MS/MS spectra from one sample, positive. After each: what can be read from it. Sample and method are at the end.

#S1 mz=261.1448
84.0438 (6.2) "C4H6NO+"
86.0962 (83.3) "C5H12N+"
102.0533 (3.8)
130.0494 (19.4) "C5H8NO3+"
130.0875 (4.0)
132.1023 (100.0) "C6H14NO2+"
147.0728 (3.4)
148.0616 (6.4)
244.1660 (5.3)
Result: C11H21N2O5+; most likely C11H20N2O5 as [M+H]+. No structure assigned. Class: Carboxylic acids and derivatives. Retention time: 0.4 min.
Structure candidates for C11H20N2O5 [M+H]+, most likely first: gamma-Glutamylleucine, CC(C)CC(NC(=O)CCC(N)C(=O)O)C(=O)O, p=0.22; gamma-Glu-Ile, CCC(C)C(NC(=O)CCC(N)C(=O)O)C(=O)O, p=0.09; 2-[[(4S)-4-amino-4-carboxybutanoyl]amino]hexanoic acid, CCCCC(NC(=O)CCC(N)C(=O)O)C(=O)O, p=0.05; Glu-Leu, CC(C)CC(NC(=O)C(N)CCC(=O)O)C(=O)O, p=0.04; none of these, p=0.60

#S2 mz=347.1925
86.0958 (28.3) "C5H12N+"
120.0656 (16.4) "C4H10NO3+"
130.0494 (61.4) "C5H8NO3+"
136.0386 (26.2) "C7H6NO2+"
138.0905 (11.8) "C8H12NO+"
141.1020 (14.6) "C7H13N2O+"
154.0500 (23.2) "C7H8NO3+"
155.1184 (9.7) "C8H15N2O+"
157.0609 (24.6) "C6H9N2O3+"
171.0761 (17.7) "C7H11N2O3+"
173.1264 (9.1) "C8H17N2O2+"
175.0709 (23.4) "C6H11N2O4+"
182.0452 (9.5) "C8H8NO4+"
183.1133 (44.2) "C9H15N2O2+"
199.0717 (28.7) "C8H11N2O4+"
200.0549 (47.0) "C8H10NO5+"
200.1397 (10.2)
211.1067 (12.5) "C10H15N2O3+"
216.0977 (59.8) "C8H14N3O4+"
217.0820 (100.0) "C8H13N2O5+"
218.0852 (10.1)
234.1076 (21.8) "C8H16N3O5+"
Result: C14H27N4O6+; most likely C14H26N4O6 as [M+H]+. No structure assigned. Class: Polypeptides. Retention time: 0.5 min.
Structure candidates for C14H26N4O6 [M+H]+, most likely first: Ile-Asn-Thr, CCC(C)C(N)C(=O)NC(CC(N)=O)C(=O)NC(C(=O)O)C(C)O, p=0.10; Leu-Asn-Thr, CC(C)CC(N)C(=O)NC(CC(N)=O)C(=O)NC(C(=O)O)C(C)O, p=0.08; none of these, p=0.82

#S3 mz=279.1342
108.0934 (10.4)
110.0709 (70.0)
110.1327 (9.3)
111.0901 (9.6) "C6H11N2+"
119.0491 (27.8) "C8H7O+"
120.0788 (36.6) "C8H10N+"
123.0421 (11.5) "C7H7O2+"
129.0972 (27.3)
136.0754 (100.0) "C8H10NO+"
141.1014 (11.1) "C7H13N2O+"
150.0773 (13.4)
156.0714 (12.0)
158.0565 (18.0)
165.0553 (27.9)
166.0564 (9.6)
173.1250 (11.5)
182.0810 (24.3) "C9H12NO3+ (C5H7NO lost)"
202.1323 (8.9)
232.1400 (12.9)
235.1799 (13.4)
252.1212 (8.9) "C13H18NO4+ (HCN lost)"
279.1349 (51.4) "C14H19N2O4+ (precursor)"
Result: Formula only (level 4): C14H18N2O4, [M+H]+. Retention time: 0.6 min.

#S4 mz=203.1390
86.0955 (100.0) "C5H12N+"
87.0958 (13.7)
91.0543 (8.0) "C7H7+"
103.0518 (14.4)
107.0483 (6.8) "C7H7O+ (C2H12N2O2 lost)"
110.0699 (17.3)
111.0698 (12.6)
112.1075 (10.2)
120.0557 (7.0)
120.0801 (11.8) "C8H10N+ (CH9NO3 lost)"
122.0693 (8.5)
123.0462 (8.1)
130.0631 (5.5)
132.1013 (59.1) "C6H14NO2+ (C3H5NO lost)"
133.0941 (10.5)
146.0463 (7.0)
149.1117 (6.0)
153.0233 (6.1)
156.1734 (11.2)
168.0604 (6.1)
174.0546 (7.0)
184.0867 (7.2)
Result: C9H19N2O3+; most likely C9H18N2O3 as [M+H]+. No structure assigned. Class: Carboxylic acids and derivatives. Retention time: 0.6 min.
Structure candidates for C9H18N2O3 [M+H]+, most likely first: Ala-Leu, CC(C)CC(NC(=O)C(C)N)C(=O)O, p=0.34; Ala-Ile, CCC(C)C(NC(=O)C(C)N)C(=O)O, p=0.09; H-Beta-Ala-Leu-OH, CC(C)CC(NC(=O)CCN)C(=O)O, p=0.08; none of these, p=0.49

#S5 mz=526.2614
86.0955 (5.0) "C5H12N+"
110.0704 (64.8) "C5H8N3+"
111.0733 (3.5)
138.0661 (3.6)
156.0763 (6.1) "C6H10N3O2+"
166.0605 (3.9)
169.0598 (4.4) "C7H9N2O3+"
181.1069 (4.2)
187.0711 (10.5)
209.1026 (16.8)
227.1134 (100.0) "C9H15N4O3+"
228.1160 (9.4)
251.1494 (4.3)
340.1963 (4.5)
391.2091 (10.1) "C18H27N6O4+"
397.2193 (4.9)
409.2189 (9.7) "C18H29N6O5+"
419.2022 (7.0) "C19H27N6O5+"
437.2129 (13.7) "C19H29N6O6+ (C3H7NO2 lost)"
508.2504 (18.1) "C22H34N7O7+ (H2O lost)"
509.2525 (4.7)
526.2598 (39.8) "C22H36N7O8+ (precursor)"
Result: C22H36N7O8+; most likely C22H35N7O8 as [M+H]+. No structure assigned. Class: Polypeptides. Retention time: 0.7 min.
Structure candidates for C22H35N7O8 [M+H]+, most likely first: CCC(C)C(NC(=O)CNC(=O)C(N)CCC(=O)O)C(=O)NC(Cc1cnc[nH]1)C(=O)NC(C)C(=O)O (in silico), p=0.14; CC(C)CC(NC(=O)CNC(=O)C(N)CCC(=O)O)C(=O)NC(Cc1cnc[nH]1)C(=O)NC(C)C(=O)O, p=0.08; none of these, p=0.78

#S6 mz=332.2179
84.0426 (9.1) "C4H6NO+"
86.0958 (100.0) "C5H12N+"
102.0523 (8.2)
110.0743 (6.4)
120.0633 (21.1)
130.0507 (13.5)
130.0646 (13.1) "C9H8N+"
132.0809 (9.6) "C9H10N+"
133.0842 (6.1) "C6H13O3+"
155.0790 (5.3)
158.0598 (5.6) "C10H8NO+"
159.0910 (39.5) "C10H11N2+"
160.0937 (9.3)
170.0618 (24.4)
183.1172 (5.5) "C14H15+"
185.1654 (92.4) "C10H21N2O+"
186.1699 (10.8)
187.0911 (6.1)
187.1455 (8.9)
201.1234 (21.2) "C9H17N2O3+"
213.1606 (9.7)
219.1343 (17.6) "C9H19N2O4+"
Result: C15H30N3O5+; most likely C15H29N3O5 as [M+H]+. No structure assigned. Retention time: 0.8 min.

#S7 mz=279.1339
91.0535 (18.8) "C7H7+"
110.0700 (4.8)
116.0705 (23.4) "C5H10NO2+"
119.0488 (30.6) "C8H7O+"
120.0514 (4.9)
129.1014 (3.2)
136.0755 (100.0) "C8H10NO+"
137.0802 (10.9)
Result: tyrosyl-proline, NC(Cc1ccc(O)cc1)C(=O)N1CCCC1C(=O)O or a close isomer (C14H18N2O4, [M+H]+). Class: Carboxylic acids and derivatives. Retention time: 0.8 min.
Structure candidates for C14H18N2O4 [M+H]+, most likely first: tyrosyl-proline, NC(Cc1ccc(O)cc1)C(=O)N1CCCC1C(=O)O, p=0.95; none of these, p=0.05

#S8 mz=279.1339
91.0531 (17.4) "C7H7+"
116.0704 (23.9) "C5H10NO2+"
117.0739 (4.9)
119.0489 (24.1) "C8H7O+"
136.0750 (100.0) "C8H10NO+"
137.0784 (9.0)
Result: C14H18N2O4, [M+H]+: tyrosyl-proline or an isomer (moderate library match). NC(Cc1ccc(O)cc1)C(=O)N1CCCC1C(=O)O. (Carboxylic acids and derivatives). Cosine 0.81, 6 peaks. Retention time: 0.8 min.

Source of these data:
Sample origin: Staphylococcus aureus
Mass spectrometer: impact
This injection: method: positive polarity, MS2; time: 1.0 h; medium: CA-MHB; strain: LAC
Project: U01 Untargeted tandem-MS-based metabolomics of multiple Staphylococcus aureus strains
Tags: staphylococcus aureus, Tandem-MS, MS/MS, Untargeted
